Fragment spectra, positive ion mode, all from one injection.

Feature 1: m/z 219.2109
57.0704, 8 = C4H9+ | 67.0546, 25 = C5H7+ | 69.0701, 9 = C5H9+ | 79.0545, 11 = C6H7+ | 81.0702, 33 = C6H9+ | 83.0857, 9 = C6H11+ | 93.0700, 57 = C7H9+ | 95.0857, 35 = C7H11+ | 107.0857, 35 = C8H11+ | 109.1013, 26 = C8H13+ | 121.1014, 59 = C9H13+ loss of C7H14 | 123.1171, 10 = C9H15+ loss of C7H12 | 135.1167, 62 = C10H15+ loss of C6H12 | 149.1325, 52 = C11H17+ loss of C5H10 | 154.9744, 9 | 163.1481, 30 = C12H19+ loss of C4H8 | 211.8087, 6 | 219.2109, 100 = C16H27+ (precursor)
Annotation: The ion is C16H27+. Retention 7.2 min.

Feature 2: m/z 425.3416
81.0701, 32 = C6H9+ | 95.0855, 67 = C7H11+ | 107.0854, 36 = C8H11+ | 109.1013, 36 = C8H13+ | 119.0855, 39 = C9H11+ | 121.1013, 36 = C9H13+ | 133.1011, 29 = C10H13+ | 135.1167, 23 = C10H15+ | 147.1170, 29 = C11H15+ | 149.1326, 33 = C11H17+ | 161.1328, 30 = C12H17+ | 163.1488, 34 = C12H19+ | 175.1486, 30 = C13H19+ | 177.1637, 65 = C13H21+ | 189.1638, 100 = C14H21+ | 201.1636, 31 = C15H21+ | 203.1796, 99 = C15H23+ | 425.3419, 54 = C29H45O2+ (precursor)
Annotation: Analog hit: Oleanolic acid | CC1(C)CCC2(C(=O)O)CCC3(C)C(=CCC4C5(C)CCC(O)C(C)(C)C5CCC43C)C2C1 | [M+H-H2O]+ | delta -14.0157 | -CH2. (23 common, 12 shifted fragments) Ion formula C29H45O2+. The link is tentative. Retention 7.2 min.

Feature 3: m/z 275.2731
55.0548, 12 = C4H7+ | 57.0704, 27 = C4H9+ | 69.0701, 26 = C5H9+ | 71.0856, 9 = C5H11+ | 79.0544, 8 = C6H7+ | 81.0700, 66 = C6H9+ | 83.0854, 13 = C6H11+ | 93.0700, 46 = C7H9+ | 95.0856, 40 = C7H11+ | 97.1011, 10 = C7H13+ | 107.0858, 81 = C8H11+ | 109.1012, 45 = C8H13+ | 121.1013, 64 = C9H13+ | 123.1169, 10 = C9H15+ | 135.1169, 38 = C10H15+ | 149.1325, 100 = C11H17+ | 163.1482, 24 = C12H19+ | 275.2742, 69 = C20H35+ (precursor)
Annotation: The ion is C20H35+. Retention 7.3 min.

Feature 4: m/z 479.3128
51.0351, 1 | 63.0080, 2 = CH3O3+ | 72.9885, 1 | 126.0220, 4 | 140.1795, 2 | 283.2937, 2 | 327.1931, 8 = C19H28NaO3+ | 394.1980, 2 | 395.2549, 12 = C24H36NaO3+ loss of C5H8O | 462.2664, 3 | 479.3129, 100 = C29H44NaO4+ (precursor)
Annotation: The ion is C29H44NaO4+. Another ion of the same compound would help confirm this. Retention 7.4 min.

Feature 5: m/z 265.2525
55.0548, 30 = C4H7+ | 57.0705, 25 = C4H9+ | 67.0546, 35 = C5H7+ | 69.0703, 70 = C5H9+ | 81.0700, 70 = C6H9+ | 83.0857, 67 = C6H11+ | 93.0698, 33 = C7H9+ | 95.0856, 73 = C7H11+ | 97.1013, 62 = C7H13+ | 107.0856, 34 = C8H11+ | 109.1012, 43 = C8H13+ | 111.1170, 20 = C8H15+ | 121.1012, 50 = C9H13+ | 135.1170, 52 = C10H15+ | 149.1327, 41 = C11H17+ | 163.1484, 21 = C12H19+ | 247.2419, 61 = C18H31+ loss of H2O | 265.2525, 100 = C18H33O+ (precursor)
Annotation: The ion is C18H33O+. Likely class: Fatty Acyls. Retention 7.9 min.

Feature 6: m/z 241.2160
55.0548, 33 = C4H7+ | 57.0704, 46 = C4H9+ | 69.0703, 100 = C5H9+ | 81.0700, 52 = C6H9+ | 83.0856, 52 = C6H11+ | 93.0702, 26 = C7H9+ | 95.0855, 68 = C7H11+ | 97.0649, 27 = C6H9O+ | 97.1014, 43 = C7H13+ | 107.0856, 36 = C8H11+ | 109.1014, 49 = C8H13+ | 111.1168, 23 = C8H15+ | 121.1012, 57 = C9H13+ | 125.0961, 14 = C8H13O+ | 135.1169, 56 | 149.1329, 28 | 191.1791, 93 = C14H23+ loss of CH6O2 | 209.1902, 53 = C14H25O+ loss of CH4O
Annotation: Ion C15H29O2+, likely [M+H]+ of C15H28O2; structure open. Likely class: Fatty Acyls. Retention 8.0 min.

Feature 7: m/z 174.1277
118.0653, 6 = C8H8N+ loss of C4H8 | 118.9675, 6 | 132.0810, 20 = C9H10N+ loss of C3H6 | 151.9391, 5 | 159.1048, 5 = C11H13N+• | 174.1276, 100 = C12H16N+ (precursor)
Annotation: Ion C12H16N+, likely [M+H]+ of C12H15N; structure open. Retention 9.6 min.
Candidates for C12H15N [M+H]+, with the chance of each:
- 41% 2,2,4-Trimethyl-1,2-dihydroquinoline, CC1=CC(C)(C)Nc2ccccc21
- 59% not listed

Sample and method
Source: Mus musculus
MS platform: Q Exactive
Time: necropsy
Strain: C57BL/6N
Latitude and longitude as deposited: 42.06 N, 87.67 W
Sleep: sleep deprivation
Method: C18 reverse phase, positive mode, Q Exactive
Treatment: MV
Material: stool
Extract: methanol-water (1:1)
Project: ONR Primary - Stool
Accession: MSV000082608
